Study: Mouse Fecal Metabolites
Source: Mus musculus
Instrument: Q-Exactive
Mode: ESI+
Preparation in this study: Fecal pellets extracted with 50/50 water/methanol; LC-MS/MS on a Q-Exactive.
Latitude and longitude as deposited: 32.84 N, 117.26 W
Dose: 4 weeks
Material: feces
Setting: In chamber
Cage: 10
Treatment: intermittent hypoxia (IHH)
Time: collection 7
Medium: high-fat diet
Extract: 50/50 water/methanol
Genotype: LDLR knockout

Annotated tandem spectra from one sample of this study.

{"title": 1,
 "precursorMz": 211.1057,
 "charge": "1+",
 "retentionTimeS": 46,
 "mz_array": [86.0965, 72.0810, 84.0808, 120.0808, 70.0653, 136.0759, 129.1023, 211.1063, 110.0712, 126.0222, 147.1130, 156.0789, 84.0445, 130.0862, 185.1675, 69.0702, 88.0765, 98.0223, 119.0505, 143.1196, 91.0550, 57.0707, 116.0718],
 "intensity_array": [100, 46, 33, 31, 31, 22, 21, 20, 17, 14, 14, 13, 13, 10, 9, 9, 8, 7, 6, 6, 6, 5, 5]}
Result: Ion C8H16N2NaO3+, likely [M+Na]+ of C8H16N2O3; structure open. Another ion of the same compound would help confirm this. Confidence 0.92.
Fragment ions: m/z 57.0707 C4H9+; m/z 69.0702 C5H9+; m/z 70.0653 C4H8N+; m/z 72.0810 C4H10N+; m/z 84.0445 C4H6NO+; m/z 84.0808 C5H10N+; m/z 86.0965 C5H12N+; m/z 88.0765 C4H10NO+; m/z 91.0550 C7H7+; m/z 116.0718 C5H10NO2+; m/z 119.0505 C8H7O+; m/z 120.0808 C8H10N+; m/z 129.1023 C6H13N2O+; m/z 130.0862 C6H12NO2+; m/z 136.0759 C8H10NO+; m/z 147.1130 C6H15N2O2+; m/z 211.1063 C8H16N2NaO3+ precursor

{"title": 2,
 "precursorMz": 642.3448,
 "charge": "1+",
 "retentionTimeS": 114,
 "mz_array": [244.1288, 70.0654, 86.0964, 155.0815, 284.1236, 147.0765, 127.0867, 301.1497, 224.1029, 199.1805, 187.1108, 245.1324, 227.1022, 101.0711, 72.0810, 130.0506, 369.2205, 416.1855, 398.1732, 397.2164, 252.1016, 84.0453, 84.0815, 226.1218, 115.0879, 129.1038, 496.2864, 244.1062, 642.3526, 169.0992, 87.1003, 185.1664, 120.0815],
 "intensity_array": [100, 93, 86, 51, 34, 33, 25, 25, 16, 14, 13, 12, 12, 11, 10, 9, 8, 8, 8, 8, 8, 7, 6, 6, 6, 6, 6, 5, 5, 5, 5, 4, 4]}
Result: Ion C28H48N7O10+, likely [M+H]+ of C28H47N7O10; structure open. Likely class: Polypeptides. Confidence 0.98.
Fragment ions: m/z 70.0654 C4H8N+; m/z 72.0810 C4H10N+; m/z 84.0453 C4H6NO+; m/z 84.0815 C5H10N+; m/z 86.0964 C5H12N+; m/z 101.0711 C4H9N2O+; m/z 115.0879 C5H11N2O+; m/z 120.0815 C8H10N+; m/z 127.0867 C6H11N2O+; m/z 130.0506 C5H8NO3+; m/z 147.0765 C5H11N2O3+; m/z 155.0815 C7H11N2O2+; m/z 185.1664 C10H21N2O+; m/z 187.1108 C13H15O+; m/z 199.1805 C11H23N2O+; m/z 224.1029 C10H14N3O3+; m/z 226.1218 C15H16NO+; m/z 642.3526 C28H48N7O10+ precursor

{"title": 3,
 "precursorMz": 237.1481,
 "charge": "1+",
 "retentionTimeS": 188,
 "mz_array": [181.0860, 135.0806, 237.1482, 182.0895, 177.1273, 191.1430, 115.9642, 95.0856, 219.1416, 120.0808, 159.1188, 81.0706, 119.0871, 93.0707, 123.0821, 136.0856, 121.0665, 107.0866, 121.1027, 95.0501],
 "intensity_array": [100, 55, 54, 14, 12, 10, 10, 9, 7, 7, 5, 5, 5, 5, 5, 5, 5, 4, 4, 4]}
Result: Ion formula C14H21O3+; adduct and structure open. Confidence 1.00.
Fragment ions: m/z 81.0706 C6H9+; m/z 93.0707 C7H9+; m/z 95.0501 C6H7O+; m/z 95.0856 C7H11+; m/z 107.0866 C8H11+; m/z 135.0806 C9H11O+; m/z 177.1273 C12H17O+; m/z 181.0860 C10H13O3+; m/z 191.1430 C13H19O+; m/z 237.1482 C14H21O3+ precursor

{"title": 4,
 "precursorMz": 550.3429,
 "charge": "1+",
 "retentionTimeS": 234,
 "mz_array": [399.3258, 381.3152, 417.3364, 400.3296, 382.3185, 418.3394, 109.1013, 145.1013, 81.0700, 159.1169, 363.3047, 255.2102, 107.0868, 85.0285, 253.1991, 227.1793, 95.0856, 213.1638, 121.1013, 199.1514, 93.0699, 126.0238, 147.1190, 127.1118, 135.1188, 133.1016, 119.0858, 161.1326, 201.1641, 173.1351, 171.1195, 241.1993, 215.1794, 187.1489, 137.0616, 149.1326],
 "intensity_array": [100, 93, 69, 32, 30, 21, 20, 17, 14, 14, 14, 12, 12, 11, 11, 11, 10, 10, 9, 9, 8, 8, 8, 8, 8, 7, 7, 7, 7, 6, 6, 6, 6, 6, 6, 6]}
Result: Ion C27H52NO8S+, likely [M+NH4]+ of C27H48O8S; structure open. Confidence 0.95.
Fragment ions: m/z 81.0700 C6H9+; m/z 85.0285 C4H5O2+; m/z 93.0699 C7H9+; m/z 95.0856 C7H11+; m/z 107.0868 C8H11+; m/z 109.1013 C8H13+; m/z 119.0858 C9H11+; m/z 121.1013 C9H13+; m/z 127.1118 C8H15O+; m/z 133.1016 C10H13+; m/z 137.0616 C5H13O2S+; m/z 145.1013 C11H13+; m/z 147.1190 C8H19S+; m/z 149.1326 C11H17+; m/z 159.1169 C12H15+; m/z 161.1326 C12H17+; m/z 171.1195 C10H19S+; m/z 173.1351 C10H21S+; m/z 187.1489 C14H19+; m/z 199.1514 C12H23S+; m/z 201.1641 C15H21+; m/z 213.1638 C16H21+; m/z 215.1794 C16H23+; m/z 227.1793 C17H23+; m/z 241.1993 C15H29S+; m/z 253.1991 C16H29S+; m/z 255.2102 C19H27+; m/z 381.3152 C24H45OS+; m/z 399.3258 C24H47O2S+; m/z 417.3364 C24H49O3S+
Chance of each structure for C27H48O8S [M+NH4]+: CC(CCCC(C)(O)COS(=O)(=O)O)C1CCC2C3C(O)CC4CC(O)CCC4(C)C3CC(O)C12C: 0.14; 5b-Cyprinol sulfate, CC(CCCC(CO)COS(=O)(=O)O)C1CCC2C3C(O)CC4CC(O)CCC4(C)C3CC(O)C12C: 0.06; CC(CO)C(CCC(C)C1CCC2C3C(O)CC4CC(O)CCC4(C)C3CC(O)C12C)OS(=O)(=O)O (in silico): 0.03; not listed: 0.77

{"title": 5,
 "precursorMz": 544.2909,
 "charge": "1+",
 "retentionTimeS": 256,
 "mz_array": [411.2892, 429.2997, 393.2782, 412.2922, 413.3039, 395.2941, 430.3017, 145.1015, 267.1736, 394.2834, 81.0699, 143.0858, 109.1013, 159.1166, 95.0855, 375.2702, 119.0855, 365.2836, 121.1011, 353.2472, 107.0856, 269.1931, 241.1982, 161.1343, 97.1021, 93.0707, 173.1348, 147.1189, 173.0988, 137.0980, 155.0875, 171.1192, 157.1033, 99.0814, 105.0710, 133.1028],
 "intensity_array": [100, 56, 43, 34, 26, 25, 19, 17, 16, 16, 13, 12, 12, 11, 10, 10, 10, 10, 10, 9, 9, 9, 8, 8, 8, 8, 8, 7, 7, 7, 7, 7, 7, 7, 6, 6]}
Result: Ion formula C27H46NO8S+; adduct and structure open. Confidence 0.97.
Fragment ions: m/z 81.0699 C6H9+; m/z 93.0707 C7H9+; m/z 95.0855 C7H11+; m/z 97.1021 C7H13+; m/z 99.0814 C6H11O+; m/z 105.0710 C8H9+; m/z 107.0856 C8H11+; m/z 109.1013 C8H13+; m/z 119.0855 C9H11+; m/z 121.1011 C9H13+; m/z 143.0858 C11H11+; m/z 145.1015 C11H13+; m/z 147.1189 C8H19S+; m/z 155.0875 C9H15S+; m/z 157.1033 C9H17S+; m/z 159.1166 C12H15+; m/z 171.1192 C10H19S+; m/z 173.0988 C9H17OS+; m/z 173.1348 C10H21S+; m/z 241.1982 C15H29S+; m/z 267.1736 C19H23O+; m/z 269.1931 C16H29OS+; m/z 353.2472 C24H33O2+; m/z 365.2836 C26H37O+; m/z 375.2702 C24H39OS+; m/z 411.2892 C24H43O3S+; m/z 429.2997 C24H45O4S+

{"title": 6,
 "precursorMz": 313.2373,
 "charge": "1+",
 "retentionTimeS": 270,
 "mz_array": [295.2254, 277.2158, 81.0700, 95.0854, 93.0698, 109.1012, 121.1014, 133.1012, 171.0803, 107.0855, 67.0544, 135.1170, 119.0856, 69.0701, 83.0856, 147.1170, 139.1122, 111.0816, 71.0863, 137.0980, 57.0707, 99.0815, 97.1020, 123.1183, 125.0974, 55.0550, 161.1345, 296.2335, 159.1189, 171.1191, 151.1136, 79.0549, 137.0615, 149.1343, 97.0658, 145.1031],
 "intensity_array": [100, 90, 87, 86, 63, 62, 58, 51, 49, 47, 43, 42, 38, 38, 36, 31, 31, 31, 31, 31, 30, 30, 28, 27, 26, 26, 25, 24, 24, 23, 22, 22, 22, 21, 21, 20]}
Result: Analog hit: FA 18:2;O | [M+H-H2O]+ | delta +34.0055 | +H2O2. That gives C18H33O4+. Most simply two hydroxyls across a double bond, position undetermined. Treat the relationship as a lead only.
Fragment ions: m/z 55.0550 C4H7+; m/z 57.0707 C4H9+; m/z 67.0544 C5H7+; m/z 69.0701 C5H9+; m/z 71.0863 C5H11+; m/z 79.0549 C6H7+; m/z 81.0700 C6H9+; m/z 83.0856 C6H11+; m/z 93.0698 C7H9+; m/z 95.0854 C7H11+; m/z 97.0658 C6H9O+; m/z 97.1020 C7H13+; m/z 99.0815 C6H11O+; m/z 107.0855 C8H11+; m/z 109.1012 C8H13+; m/z 111.0816 C7H11O+; m/z 119.0856 C9H11+; m/z 121.1014 C9H13+; m/z 123.1183 C9H15+; m/z 133.1012 C10H13+; m/z 135.1170 C10H15+; m/z 139.1122 C9H15O+; m/z 147.1170 C11H15+; m/z 277.2158 C18H29O2+; m/z 295.2254 C18H31O3+

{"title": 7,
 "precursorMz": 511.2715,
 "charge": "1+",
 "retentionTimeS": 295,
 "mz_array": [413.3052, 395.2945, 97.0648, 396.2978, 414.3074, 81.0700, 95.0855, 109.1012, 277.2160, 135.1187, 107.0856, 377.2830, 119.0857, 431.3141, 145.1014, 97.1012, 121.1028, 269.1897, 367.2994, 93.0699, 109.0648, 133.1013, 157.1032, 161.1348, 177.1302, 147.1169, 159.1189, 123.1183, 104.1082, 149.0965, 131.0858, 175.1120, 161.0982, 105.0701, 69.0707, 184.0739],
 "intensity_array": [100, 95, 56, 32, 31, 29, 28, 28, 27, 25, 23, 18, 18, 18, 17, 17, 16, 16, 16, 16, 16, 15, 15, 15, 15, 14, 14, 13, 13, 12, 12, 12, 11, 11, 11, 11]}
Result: Ion C27H43O7S+, likely [M+H]+ of C27H42O7S; structure open. Likely class: Steroids and steroid derivatives. Confidence 0.92.
Fragment ions: m/z 69.0707 C5H9+; m/z 81.0700 C6H9+; m/z 93.0699 C7H9+; m/z 95.0855 C7H11+; m/z 97.0648 C6H9O+; m/z 97.1012 C7H13+; m/z 105.0701 C8H9+; m/z 107.0856 C8H11+; m/z 109.0648 C7H9O+; m/z 109.1012 C8H13+; m/z 119.0857 C9H11+; m/z 131.0858 C10H11+; m/z 133.1013 C10H13+; m/z 145.1014 C11H13+; m/z 147.1169 C11H15+; m/z 149.0965 C10H13O+; m/z 157.1032 C9H17S+; m/z 159.1189 C9H19S+; m/z 161.0982 C8H17OS+; m/z 161.1348 C9H21S+; m/z 175.1120 C12H15O+; m/z 177.1302 C9H21OS+; m/z 269.1897 C19H25O+; m/z 277.2160 C18H29O2+; m/z 367.2994 C26H39O+; m/z 395.2945 C24H43O2S+; m/z 413.3052 C27H41O3+; m/z 431.3141 C27H43O4+

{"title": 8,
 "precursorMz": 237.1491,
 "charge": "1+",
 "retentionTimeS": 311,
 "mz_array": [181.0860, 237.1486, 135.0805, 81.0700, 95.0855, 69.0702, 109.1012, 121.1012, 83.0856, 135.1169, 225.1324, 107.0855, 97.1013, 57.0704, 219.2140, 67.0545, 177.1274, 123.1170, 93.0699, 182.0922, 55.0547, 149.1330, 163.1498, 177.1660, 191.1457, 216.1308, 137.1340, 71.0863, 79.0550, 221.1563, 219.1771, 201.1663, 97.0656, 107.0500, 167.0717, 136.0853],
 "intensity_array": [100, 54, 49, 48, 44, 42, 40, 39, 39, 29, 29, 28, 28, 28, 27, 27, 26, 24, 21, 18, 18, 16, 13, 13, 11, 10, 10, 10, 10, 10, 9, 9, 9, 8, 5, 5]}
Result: Ion formula C14H21O3+; adduct and structure open. Confidence 0.98.
Fragment ions: m/z 55.0547 C4H7+; m/z 57.0704 C4H9+; m/z 67.0545 C5H7+; m/z 69.0702 C5H9+; m/z 71.0863 C5H11+; m/z 79.0550 C6H7+; m/z 81.0700 C6H9+; m/z 83.0856 C6H11+; m/z 93.0699 C7H9+; m/z 95.0855 C7H11+; m/z 97.0656 C6H9O+; m/z 97.1013 C7H13+; m/z 107.0500 C7H7O+; m/z 107.0855 C8H11+; m/z 109.1012 C8H13+; m/z 121.1012 C9H13+; m/z 123.1170 C9H15+; m/z 135.0805 C9H11O+; m/z 135.1169 C10H15+; m/z 149.1330 C11H17+; m/z 167.0717 C9H11O3+; m/z 177.1274 C12H17O+; m/z 181.0860 C10H13O3+; m/z 237.1486 C14H21O3+ precursor

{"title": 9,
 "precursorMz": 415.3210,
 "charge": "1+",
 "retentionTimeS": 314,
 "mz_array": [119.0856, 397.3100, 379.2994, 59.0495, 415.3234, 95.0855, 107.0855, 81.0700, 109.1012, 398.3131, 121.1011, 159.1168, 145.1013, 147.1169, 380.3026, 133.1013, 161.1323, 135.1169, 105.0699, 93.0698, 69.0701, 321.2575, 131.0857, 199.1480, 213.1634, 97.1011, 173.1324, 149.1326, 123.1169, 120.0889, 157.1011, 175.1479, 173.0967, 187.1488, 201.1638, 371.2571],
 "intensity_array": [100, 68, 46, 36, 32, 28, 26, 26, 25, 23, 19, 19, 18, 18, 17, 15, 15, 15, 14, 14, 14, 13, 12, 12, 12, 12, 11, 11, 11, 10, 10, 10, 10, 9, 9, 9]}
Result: Level 3: related to the [M+H-2H2O]+ ion of Muricholic acid, CC(CCC(=O)O)C1CCC2C3C(O)C(O)C4CC(O)CCC4(C)C3CCC12C, with +C3H6 (+42.0470 Da). Ion formula C27H43O3+. The link is tentative.
Fragment ions: m/z 81.0700 C6H9+; m/z 93.0698 C7H9+; m/z 95.0855 C7H11+; m/z 97.1011 C7H13+; m/z 105.0699 C8H9+; m/z 107.0855 C8H11+; m/z 109.1012 C8H13+; m/z 119.0856 C9H11+; m/z 121.1011 C9H13+; m/z 123.1169 C9H15+; m/z 131.0857 C10H11+; m/z 133.1013 C10H13+; m/z 135.1169 C10H15+; m/z 145.1013 C11H13+; m/z 147.1169 C11H15+; m/z 149.1326 C11H17+; m/z 157.1011 C12H13+; m/z 159.1168 C12H15+; m/z 161.1323 C12H17+; m/z 173.1324 C13H17+; m/z 175.1479 C13H19+; m/z 187.1488 C14H19+; m/z 199.1480 C15H19+; m/z 201.1638 C15H21+; m/z 213.1634 C16H21+; m/z 379.2994 C27H39O+; m/z 397.3100 C27H41O2+; m/z 415.3234 C27H43O3+ precursor

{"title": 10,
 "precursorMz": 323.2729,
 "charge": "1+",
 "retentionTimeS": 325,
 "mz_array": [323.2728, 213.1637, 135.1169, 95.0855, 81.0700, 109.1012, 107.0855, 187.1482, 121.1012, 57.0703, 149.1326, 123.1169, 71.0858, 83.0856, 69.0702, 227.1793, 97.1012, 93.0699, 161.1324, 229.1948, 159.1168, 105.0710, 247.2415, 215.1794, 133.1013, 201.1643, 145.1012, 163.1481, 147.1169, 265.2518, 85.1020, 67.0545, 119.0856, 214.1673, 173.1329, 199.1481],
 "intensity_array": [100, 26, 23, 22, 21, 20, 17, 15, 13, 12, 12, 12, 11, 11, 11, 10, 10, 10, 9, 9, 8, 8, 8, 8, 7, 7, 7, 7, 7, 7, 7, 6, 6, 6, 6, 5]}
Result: Ion formula C24H35+; adduct and structure open. Confidence 0.92.
Fragment ions: m/z 57.0703 C4H9+; m/z 67.0545 C5H7+; m/z 69.0702 C5H9+; m/z 71.0858 C5H11+; m/z 81.0700 C6H9+; m/z 83.0856 C6H11+; m/z 85.1020 C6H13+; m/z 93.0699 C7H9+; m/z 95.0855 C7H11+; m/z 97.1012 C7H13+; m/z 105.0710 C8H9+; m/z 107.0855 C8H11+; m/z 109.1012 C8H13+; m/z 119.0856 C9H11+; m/z 121.1012 C9H13+; m/z 123.1169 C9H15+; m/z 133.1013 C10H13+; m/z 135.1169 C10H15+; m/z 145.1012 C11H13+; m/z 147.1169 C11H15+; m/z 149.1326 C11H17+; m/z 159.1168 C12H15+; m/z 161.1324 C12H17+; m/z 163.1481 C12H19+; m/z 173.1329 C13H17+; m/z 187.1482 C14H19+; m/z 199.1481 C15H19+; m/z 201.1643 C15H21+; m/z 213.1637 C16H21+; m/z 215.1794 C16H23+; m/z 227.1793 C17H23+; m/z 229.1948 C17H25+; m/z 247.2415 C18H31+; m/z 323.2728 C24H35+ precursor

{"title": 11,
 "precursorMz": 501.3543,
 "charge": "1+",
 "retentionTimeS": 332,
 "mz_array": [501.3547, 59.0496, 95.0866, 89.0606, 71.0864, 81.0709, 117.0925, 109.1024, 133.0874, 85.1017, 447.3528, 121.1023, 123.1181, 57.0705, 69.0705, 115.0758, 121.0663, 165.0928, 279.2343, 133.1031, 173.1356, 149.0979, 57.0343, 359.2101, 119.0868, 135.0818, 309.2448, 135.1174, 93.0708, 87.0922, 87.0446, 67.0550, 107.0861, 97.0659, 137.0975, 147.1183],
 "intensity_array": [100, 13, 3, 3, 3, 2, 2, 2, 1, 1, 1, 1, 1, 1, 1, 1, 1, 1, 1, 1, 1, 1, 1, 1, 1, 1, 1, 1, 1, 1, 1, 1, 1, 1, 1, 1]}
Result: Ion C29H50NaO5+, likely [M+Na]+ of C29H50O5; structure open. Likely class: Prenol lipids. Another ion of the same compound would help confirm this. Confidence 0.91.
Fragment ions: m/z 57.0343 C3H5O+; m/z 57.0705 C4H9+; m/z 59.0496 C3H7O+; m/z 67.0550 C5H7+; m/z 69.0705 C5H9+; m/z 71.0864 C5H11+; m/z 81.0709 C6H9+; m/z 85.1017 C6H13+; m/z 87.0446 C4H7O2+; m/z 93.0708 C7H9+; m/z 95.0866 C7H11+; m/z 97.0659 C6H9O+; m/z 107.0861 C8H11+; m/z 109.1024 C8H13+; m/z 115.0758 C6H11O2+; m/z 117.0925 C6H13O2+; m/z 119.0868 C9H11+; m/z 121.0663 C8H9O+; m/z 121.1023 C9H13+; m/z 123.1181 C9H15+; m/z 135.0818 C9H11O+; m/z 135.1174 C10H15+; m/z 137.0975 C9H13O+; m/z 147.1183 C11H15+; m/z 279.2343 C18H31O2+; m/z 309.2448 C19H33O3+; m/z 501.3547 C29H50NaO5+ precursor

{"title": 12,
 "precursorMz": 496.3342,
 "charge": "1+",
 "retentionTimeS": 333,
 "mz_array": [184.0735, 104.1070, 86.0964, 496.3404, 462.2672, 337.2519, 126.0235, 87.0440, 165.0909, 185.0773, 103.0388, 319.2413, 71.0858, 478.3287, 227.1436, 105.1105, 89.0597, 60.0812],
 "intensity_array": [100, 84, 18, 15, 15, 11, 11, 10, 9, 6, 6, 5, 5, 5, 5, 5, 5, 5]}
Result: Ion formula C24H51NO7P+; adduct and structure open. Likely class: Glycerophospholipids. Confidence 1.00.
Fragment ions: m/z 60.0812 C3H10N+; m/z 71.0858 C5H11+; m/z 86.0964 C5H12N+; m/z 87.0440 C4H7O2+; m/z 103.0388 C4H7O3+; m/z 104.1070 C5H14NO+; m/z 165.0909 C10H13O2+; m/z 184.0735 C5H15NO4P+; m/z 227.1436 C16H19O+; m/z 319.2413 C17H36O3P+; m/z 337.2519 C17H38O4P+; m/z 478.3287 C24H49NO6P+; m/z 496.3404 C24H51NO7P+ precursor
